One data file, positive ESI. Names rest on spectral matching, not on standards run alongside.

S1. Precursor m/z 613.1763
127.0390 | 30; 155.0703 | 4 <C8H11O3+>; 181.0494 | 100 <C9H9O4+>; 199.0600 | 13 <C9H11O5+>; 325.0892 | 3
Assignment: The ion is C27H33O16+. RT 5.0 min.

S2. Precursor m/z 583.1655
97.0287 | 3; 125.0598 | 3; 127.0390 | 47; 145.0495 | 2; 151.0389 | 100 <C8H7O3+>;
169.0494 | 29 <C8H9O4+>; 295.0805 | 5 <C14H15O7+>
Assignment: Tentative composition C26H31O15+. RT 5.0 min.

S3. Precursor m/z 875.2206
127.0391 | 3; 149.0208 | 3 <C6H6NaO3+>; 177.0547 | 2; 185.0420 | 2; 249.0749 | 2;
267.0849 | 2; 311.0735 | 2; 329.0838 | 28 <C12H18NaO9+>; 353.0842 | 2; 393.1149 | 2;
395.0943 | 8 <C16H20NaO10+>; 455.1155 | 67 <C18H24NaO12+>; 503.1163 | 2; 545.1254 | 5 <C24H26NaO13+>; 605.1465 | 5 <C26H30NaO15+>;
623.1575 | 10 <C26H32NaO16+>; 749.1890 | 34 <C32H38NaO19+>; 875.2205 | 100 <C38H44NaO22+ (precursor)>
Assignment: Ion C38H44NaO22+, likely [M+Na]+ of C38H44O22; structure open. RT 5.1 min.

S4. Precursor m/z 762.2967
127.0389 | 3; 131.1495 | 2; 218.1939 | 3; 307.0959 | 4; 309.1105 | 4;
319.0956 | 3; 337.1073 | 24 <C20H17O5+>; 349.1087 | 3; 351.1233 | 15 <C21H19O5+>; 367.1172 | 30 <C21H19O6+>;
367.1584 | 4; 369.1330 | 74 <C21H21O6+>; 385.1277 | 100 <C21H21O7+>; 420.2001 | 3; 746.2746 | 3
Assignment: Ion C37H48NO16+, likely [M+NH4]+ of C37H44O16; structure open. RT 5.1 min.

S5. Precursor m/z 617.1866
127.0391 | 21; 137.0597 | 4; 279.0658 | 4; 299.0913 | 14 <C17H15O5+>; 311.0911 | 100 <C18H15O5+>;
315.0861 | 14 <C17H15O6+>; 329.1016 | 78 <C18H17O6+>; 413.1234 | 3; 455.1339 | 4; 473.1433 | 5 <C24H25O10+>;
491.1548 | 6 <C24H27O11+>
Assignment: Ion C30H33O14+, likely [M+H]+ of C30H32O14; structure open. RT 5.2 min.

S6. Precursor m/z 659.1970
127.0390 | 22; 145.0279 | 10 <C9H5O2+>; 147.0443 | 6 <C9H7O2+>; 151.0389 | 92 <C8H7O3+>; 175.0391 | 25 <C10H7O3+>;
177.0545 | 100 <C10H9O3+>; 178.0621 | 17 <C10H10O3+•>; 179.0702 | 20 <C10H11O3+>; 195.0651 | 39 <C10H11O4+>; 196.0729 | 37 <C10H12O4+•>;
219.0649 | 22 <C12H11O4+>; 243.0766 | 10; 244.0793 | 7; 339.0859 | 63 <C19H15O6+>; 353.1018 | 14 <C20H17O6+>;
371.1122 | 82 <C20H19O7+>; 515.1554 | 16 <C26H27O11+>; 533.1656 | 9 <C26H29O12+>
Assignment: The ion is C32H35O15+. RT 5.2 min.

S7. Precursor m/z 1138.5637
85.0289 | 65 <C4H5O2+>; 97.0288 | 23 <C5H5O2+>; 115.0392 | 9 <C5H7O3+>; 127.0390 | 37; 145.0494 | 100 <C6H9O4+>;
163.0599 | 39 <C6H11O5+>; 187.1479 | 12 <C14H19+>; 203.1429 | 11 <C14H19O+>; 221.1537 | 8 <C14H21O2+>; 295.1022 | 9;
325.1125 | 24; 393.3157 | 12 <C28H41O+>; 411.3254 | 20 <C28H43O2+>; 421.3098 | 15 <C29H41O2+>; 439.3203 | 69 <C29H43O3+>;
457.3307 | 30; 467.3152 | 8 <C30H43O4+>; 485.3255 | 18
Assignment: [M+NH4]+ of C53H84O25. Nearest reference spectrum Saponarioside G, CC1(C)CCC2(C(=O)OC3OC(COC4OC(CO)C(O)C(O)C4O)C(O)C(OC4OC(CO)C(O)C(O)C4O)C3O)C(O)CC3(C)C(=CCC4C5(C)CCC(OC6OCC(O)C(O)C6O)C(C)(C(=O)O)C5CCC43C)C2C1; the fit is partial, so an isomer is as likely. RT 5.2 min.

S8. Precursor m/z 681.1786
109.0284 | 5 <C6H5O2+>; 127.0396 | 6; 137.0596 | 6 <C8H9O2+>; 148.0126 | 6 <C6H5NaO3+•>; 161.0957 | 7 <C11H13O+>;
177.0153 | 7 <C7H6NaO4+>; 179.0710 | 5 <C10H11O3+>; 217.0455 | 5; 249.0746 | 9; 334.8214 | 4;
381.0927 | 5; 411.1036 | 5; 485.1055 | 26 <C22H22NaO11+>; 486.1129 | 23 <C22H23NaO11+•>; 525.1329 | 14;
555.1469 | 34 <C26H28NaO12+>; 651.1679 | 12 <C31H32NaO14+>; 681.1769 | 100 <C32H34NaO15+ (precursor)>
Assignment: The ion is C32H34NaO15+. Another ion of the same compound would help confirm this. RT 5.3 min.

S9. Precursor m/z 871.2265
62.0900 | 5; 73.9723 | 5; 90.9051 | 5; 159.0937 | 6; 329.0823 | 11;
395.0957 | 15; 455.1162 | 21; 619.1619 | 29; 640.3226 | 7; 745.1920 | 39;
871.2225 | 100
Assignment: No confident match or formula. RT 5.3 min.

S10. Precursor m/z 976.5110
85.0289 | 35 <C4H5O2+>; 97.0287 | 15 <C5H5O2+>; 127.0390 | 19; 145.0495 | 35 <C6H9O4+>; 163.0599 | 9 <C6H11O5+>;
175.1481 | 10 <C13H19+>; 187.1480 | 18 <C14H19+>; 191.1427 | 9 <C13H19O+>; 203.1428 | 14 <C14H19O+>; 221.1530 | 15 <C14H21O2+>;
247.1698 | 11 <C16H23O2+>; 393.3145 | 18 <C28H41O+>; 411.3252 | 29 <C28H43O2+>; 421.3095 | 20 <C29H41O2+>; 439.3203 | 100 <C29H43O3+>;
457.3304 | 31 <C29H45O4+>; 467.3150 | 12 <C30H43O4+>; 485.3263 | 24 <C30H45O5+>
Assignment: Ion C47H78NO20+, likely [M+NH4]+ of C47H74O20; structure open. RT 5.3 min.

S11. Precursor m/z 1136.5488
85.0289 | 63 <C4H5O2+>; 97.0287 | 21 <C5H5O2+>; 127.0389 | 27; 145.0495 | 69 <C6H9O4+>; 163.0602 | 25 <C6H11O5+>;
203.1427 | 43 <C14H19O+>; 203.1796 | 7 <C15H23+>; 217.1584 | 11 <C15H21O+>; 295.1018 | 9 <C11H19O9+>; 325.1128 | 23 <C12H21O10+>;
391.2990 | 8 <C28H39O+>; 393.3142 | 21 <C28H41O+>; 409.3091 | 22 <C28H41O2+>; 411.3250 | 66 <C28H43O2+>; 437.3055 | 33 <C29H41O3+>;
439.3210 | 12 <C29H43O3+>; 455.3150 | 100 <C29H43O4+>; 501.3209 | 8 <C30H45O6+>
Assignment: Ion C53H86NO25+, likely [M+NH4]+ of C53H82O25; structure open. RT 5.3 min.

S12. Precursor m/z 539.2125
93.0703 | 10 <C7H9+>; 97.0653 | 33 <C6H9O+>; 99.0444 | 17 <C5H7O2+>; 121.0652 | 10 <C8H9O+>; 125.0598 | 57 <C7H9O2+>;
127.0390 | 100; 137.0598 | 10 <C8H9O2+>; 143.0703 | 41 <C7H11O3+>; 145.1010 | 23 <C11H13+>; 159.1164 | 12 <C12H15+>;
163.1112 | 13 <C11H15O+>; 173.0959 | 50 <C12H13O+>; 187.1117 | 51 <C13H15O+>; 191.1067 | 24 <C12H15O2+>; 205.1223 | 52 <C13H17O2+>;
215.1066 | 66 <C14H15O2+>; 233.1171 | 41 <C14H17O3+>; 413.1798 | 23 <C20H29O9+>
Assignment: The ion is C26H35O12+. RT 5.4 min.

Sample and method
Organism or sample type: Saponaria officinalis
Mass spectrometer: Orbitrap Fusion
Setting: botanical garden, adult live plants
Material: stem
Data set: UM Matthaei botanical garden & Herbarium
